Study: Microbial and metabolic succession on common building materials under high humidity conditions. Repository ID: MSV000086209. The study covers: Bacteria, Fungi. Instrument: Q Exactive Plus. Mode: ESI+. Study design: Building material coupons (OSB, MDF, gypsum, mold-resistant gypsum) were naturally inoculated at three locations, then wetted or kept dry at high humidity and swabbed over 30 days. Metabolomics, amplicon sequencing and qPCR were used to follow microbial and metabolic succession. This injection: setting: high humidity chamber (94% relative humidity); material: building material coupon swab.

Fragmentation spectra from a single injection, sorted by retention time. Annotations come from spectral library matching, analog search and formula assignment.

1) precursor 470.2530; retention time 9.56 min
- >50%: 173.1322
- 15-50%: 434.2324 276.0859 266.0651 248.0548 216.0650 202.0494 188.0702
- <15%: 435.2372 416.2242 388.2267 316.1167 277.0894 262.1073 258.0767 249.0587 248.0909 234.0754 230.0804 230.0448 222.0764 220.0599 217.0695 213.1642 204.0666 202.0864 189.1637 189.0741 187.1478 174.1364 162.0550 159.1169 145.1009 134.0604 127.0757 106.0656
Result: Best ion formula, uncertain: C27H36NO6+. Estimated probability 0.81.
Peaks:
  434.2324 C27H32NO4+ (2 H2O lost)
  388.2267 C26H30NO2+ (CH6O4 lost)
  276.0859 C14H14NO5+ (C13H22O lost)
  266.0651 C12H12NO6+
  262.1073 C14H16NO4+
  258.0767 C14H12NO4+
  248.0909 C13H14NO4+
  248.0548 C12H10NO5+
  234.0754 C12H12NO4+
  230.0804 C13H12NO3+
  230.0448 C12H8NO4+
  220.0599 C11H10NO4+
  216.0650 C12H10NO3+
  202.0864 C12H12NO2+
  202.0494 C11H8NO3+
  189.1637 C14H21+
  188.0702 C11H10NO2+
  187.1478 C14H19+
  173.1322 C13H17+
  162.0550 C9H8NO2+
  134.0604 C8H8NO+

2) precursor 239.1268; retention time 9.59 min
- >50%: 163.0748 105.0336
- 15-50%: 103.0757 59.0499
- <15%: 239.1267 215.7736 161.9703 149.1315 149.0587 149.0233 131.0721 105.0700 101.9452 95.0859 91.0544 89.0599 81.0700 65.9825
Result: Likely formula C13H18O4 ([M+H]+, ion C13H19O4+). Estimated probability 0.98.
Chance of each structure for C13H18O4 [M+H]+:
  2-[2-(2-methoxyethoxy)ethoxy]-1-phenylethanone, COCCOCCOCC(=O)c1ccccc1: 0.14
  1-(2-hydroxypropoxy)propan-2-yl benzoate, CC(O)COCC(C)OC(=O)c1ccccc1: 0.09
  not listed: 0.77
Peaks:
  239.1267 C13H19O4+ precursor
  163.0748 C10H11O2+ (C3H8O2 lost)
  149.1315 C11H17+ (C2H2O4 lost)
  149.0587 C9H9O2+ (C4H10O2 lost)
  105.0700 C8H9+ (C5H10O4 lost)
  105.0336 C7H5O+ (C6H14O3 lost)
  103.0757 C5H11O2+ (C8H8O2 lost)
  95.0859 C7H11+ (C6H8O4 lost)
  91.0544 C7H7+ (C6H12O4 lost)
  89.0599 C4H9O2+ (C9H10O2 lost)
  81.0700 C6H9+ (C7H10O4 lost)
  59.0499 C3H7O+ (C10H12O3 lost)

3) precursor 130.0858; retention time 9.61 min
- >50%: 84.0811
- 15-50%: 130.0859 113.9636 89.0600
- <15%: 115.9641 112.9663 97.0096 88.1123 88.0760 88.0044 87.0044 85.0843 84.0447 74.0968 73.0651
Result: Likely formula C6H11NO2 ([M+H]+, ion C6H12NO2+). Likely class: Carboxylic acids and derivatives. Estimated probability 0.98.
Chance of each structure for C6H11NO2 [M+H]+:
  Pipecolic acid, O=C(O)C1CCCCN1: 0.19
  cycloleucine, NC1(C(=O)O)CCCC1: 0.07
  N-Methyl-L-proline, CN1CCCC1C(=O)O: 0.04
  2-iminohexanoic acid, CCCCC(=N)C(=O)O: 0.04
  not listed: 0.66
Peaks:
  130.0859 C6H12NO2+ precursor
  89.0600 C4H9O2+ (C2H3N lost)
  88.0760 C4H10NO+ (C2H2O lost)
  84.0811 C5H10N+ (CH2O2 lost)
  84.0447 C4H6NO+ (C2H6O lost)

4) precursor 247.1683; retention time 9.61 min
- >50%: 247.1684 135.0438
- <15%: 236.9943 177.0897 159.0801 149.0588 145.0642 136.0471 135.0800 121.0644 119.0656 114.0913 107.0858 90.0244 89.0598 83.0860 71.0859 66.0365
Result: The ion is C16H23O2+. Estimated probability 0.99.
Chance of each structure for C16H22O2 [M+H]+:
  2-hexyl-6-methyl-2,3-dihydrochromen-4-one, CCCCCCC1CC(=O)c2cc(C)ccc2O1: 0.10
  1-(4-methoxyphenyl)non-2-en-1-one, CCCCCCC=CC(=O)c1ccc(OC)cc1: 0.05
  not listed: 0.85
Peaks:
  247.1684 C16H23O2+ precursor
  159.0801 C11H11O+ (C5H12O lost)
  145.0642 C10H9O+ (C6H14O lost)
  135.0800 C9H11O+ (C7H12O lost)
  135.0438 C8H7O2+ (C8H16 lost)

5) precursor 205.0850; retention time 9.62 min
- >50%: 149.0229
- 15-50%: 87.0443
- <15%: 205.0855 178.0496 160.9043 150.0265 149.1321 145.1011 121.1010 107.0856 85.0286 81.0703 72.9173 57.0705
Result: The ion is C12H13O3+. Estimated probability 1.00.
Peaks:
  205.0855 C12H13O3+ precursor
  149.0229 C8H5O3+ (C4H8 lost)
  87.0443 C4H7O2+ (C8H6O lost)
  57.0705 C4H9+ (C8H4O3 lost)

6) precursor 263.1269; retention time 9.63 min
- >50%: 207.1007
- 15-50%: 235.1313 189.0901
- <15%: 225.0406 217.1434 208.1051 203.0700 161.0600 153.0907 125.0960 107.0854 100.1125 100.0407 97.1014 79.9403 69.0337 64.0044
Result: The ion is C15H19O4+. Estimated probability 1.00.
Peaks:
  207.1007 C12H15O3+ (C3H4O lost)
  203.0700 C12H11O3+ (C3H8O lost)
  189.0901 C12H13O2+ (C3H6O2 lost)
  161.0600 C10H9O2+ (C5H10O2 lost)
  153.0907 C9H13O2+ (C6H6O2 lost)
  125.0960 C8H13O+ (C7H6O3 lost)
  107.0854 C8H11+ (C7H8O4 lost)

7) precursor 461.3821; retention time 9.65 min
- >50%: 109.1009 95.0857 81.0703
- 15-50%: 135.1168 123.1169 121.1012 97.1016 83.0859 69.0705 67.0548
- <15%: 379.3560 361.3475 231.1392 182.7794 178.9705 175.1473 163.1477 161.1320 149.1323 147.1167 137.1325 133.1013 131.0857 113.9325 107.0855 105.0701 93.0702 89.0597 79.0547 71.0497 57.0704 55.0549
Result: Likely formula C26H52O6 ([M+H]+, ion C26H53O6+). Estimated probability 0.93.
Chance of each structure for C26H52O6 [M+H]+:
  CCCCCCCCCC(O)C(O)CCC(O)C(O)CCCCCCCCCCC(=O)O (in silico): 0.09
  2,16,17,21-tetrahydroxyhexacosanoic acid, CCCCCC(O)CCCC(O)C(O)CCCCCCCCCCCCCC(O)C(=O)O: 0.05
  not listed: 0.86
Peaks:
  379.3560 C25H47O2+ (CH6O4 lost)
  361.3475 C25H45O+ (CH8O5 lost)
  175.1473 C13H19+
  163.1477 C12H19+
  161.1320 C12H17+
  149.1323 C11H17+
  147.1167 C11H15+
  137.1325 C10H17+
  135.1168 C10H15+
  133.1013 C10H13+
  131.0857 C10H11+
  123.1169 C9H15+
  121.1012 C9H13+
  109.1009 C8H13+
  107.0855 C8H11+
  105.0701 C8H9+
  97.1016 C7H13+
  95.0857 C7H11+
  93.0702 C7H9+
  83.0859 C6H11+
  81.0703 C6H9+
  79.0547 C6H7+
  71.0497 C4H7O+
  69.0705 C5H9+
  67.0548 C5H7+
  57.0704 C4H9+
  55.0549 C4H7+

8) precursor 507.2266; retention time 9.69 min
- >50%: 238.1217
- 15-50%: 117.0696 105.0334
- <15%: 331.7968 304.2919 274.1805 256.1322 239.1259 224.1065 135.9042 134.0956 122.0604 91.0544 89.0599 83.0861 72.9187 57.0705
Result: Asperphenamate, C32H30N2O4, [M+H]+, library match (level 2). SMILES O=C(NC(COC(=O)C(Cc1ccccc1)NC(=O)c1ccccc1)Cc1ccccc1)c1ccccc1. (Organic acids and derivatives > Carboxylic acids and derivatives).
Peaks:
  256.1322 C16H18NO2+
  238.1217 C16H16NO+ (*CC(Cc1ccccc1)NC(=O)c1ccccc1)
  224.1065 C15H14NO+ (*C(Cc1ccccc1)NC(=O)c1ccccc1)
  134.0956 C9H12N+
  122.0604 C7H8NO+ (*NC(=O)c1ccccc1)
  117.0696 C9H9+
  105.0334 C7H5O+ benzoyl

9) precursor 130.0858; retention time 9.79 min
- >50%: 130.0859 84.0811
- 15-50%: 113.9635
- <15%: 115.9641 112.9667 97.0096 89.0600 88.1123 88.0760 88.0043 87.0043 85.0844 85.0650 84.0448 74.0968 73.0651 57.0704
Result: Likely formula C6H11NO2 ([M+H]+, ion C6H12NO2+). Likely class: Carboxylic acids and derivatives. Estimated probability 0.98.
Chance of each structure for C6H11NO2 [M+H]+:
  Pipecolic acid, O=C(O)C1CCCCN1: 0.19
  cycloleucine, NC1(C(=O)O)CCCC1: 0.07
  N-Methyl-L-proline, CN1CCCC1C(=O)O: 0.04
  2-iminohexanoic acid, CCCCC(=N)C(=O)O: 0.04
  not listed: 0.66
Peaks:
  130.0859 C6H12NO2+ precursor
  89.0600 C4H9O2+ (C2H3N lost)
  88.0760 C4H10NO+ (C2H2O lost)
  84.0811 C5H10N+ (CH2O2 lost)
  84.0448 C4H6NO+ (C2H6O lost)
  73.0651 C4H9O+ (C2H3NO lost)

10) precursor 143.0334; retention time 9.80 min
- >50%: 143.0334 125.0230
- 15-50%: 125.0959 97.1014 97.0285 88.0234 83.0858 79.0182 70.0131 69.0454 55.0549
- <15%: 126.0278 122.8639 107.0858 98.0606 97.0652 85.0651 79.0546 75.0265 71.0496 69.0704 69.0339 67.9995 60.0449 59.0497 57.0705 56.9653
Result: Likely formula C6H6O4 ([M+H]+, ion C6H7O4+). Estimated probability 0.97.
Chance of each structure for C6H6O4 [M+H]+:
  5-hydroxymethyl-2-furancarboxylic acid, O=C(O)c1ccc(CO)o1: 0.35
  not listed: 0.65
Peaks:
  143.0334 C6H7O4+ precursor
  125.0230 C6H5O3+ (H2O lost)
  97.0285 C5H5O2+ (CH2O2 lost)
  79.0182 C5H3O+ (CH2O2 + H2O lost)
  69.0339 C4H5O+ (C2H2O3 lost)
  55.0549 C4H7+ (C2O4 lost)

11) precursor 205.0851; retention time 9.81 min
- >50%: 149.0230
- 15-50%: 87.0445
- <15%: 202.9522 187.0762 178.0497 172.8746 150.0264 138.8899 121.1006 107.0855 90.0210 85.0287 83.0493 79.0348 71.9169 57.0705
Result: The ion is C12H13O3+. Estimated probability 1.00.
Peaks:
  149.0230 C8H5O3+ (C4H8 lost)
  87.0445 C4H7O2+ (C8H6O lost)
  57.0705 C4H9+ (C8H4O3 lost)

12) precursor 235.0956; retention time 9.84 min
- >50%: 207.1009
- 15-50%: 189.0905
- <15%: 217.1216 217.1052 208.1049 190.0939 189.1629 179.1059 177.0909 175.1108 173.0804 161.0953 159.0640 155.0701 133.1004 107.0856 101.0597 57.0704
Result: The ion is C13H15O4+. Estimated probability 0.99.
Peaks:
  207.1009 C12H15O3+ (CO lost)
  189.0905 C12H13O2+ (CH2O2 lost)
  177.0909 C11H13O2+ (C2H2O2 lost)
  107.0856 C8H11+ (C5H4O4 lost)
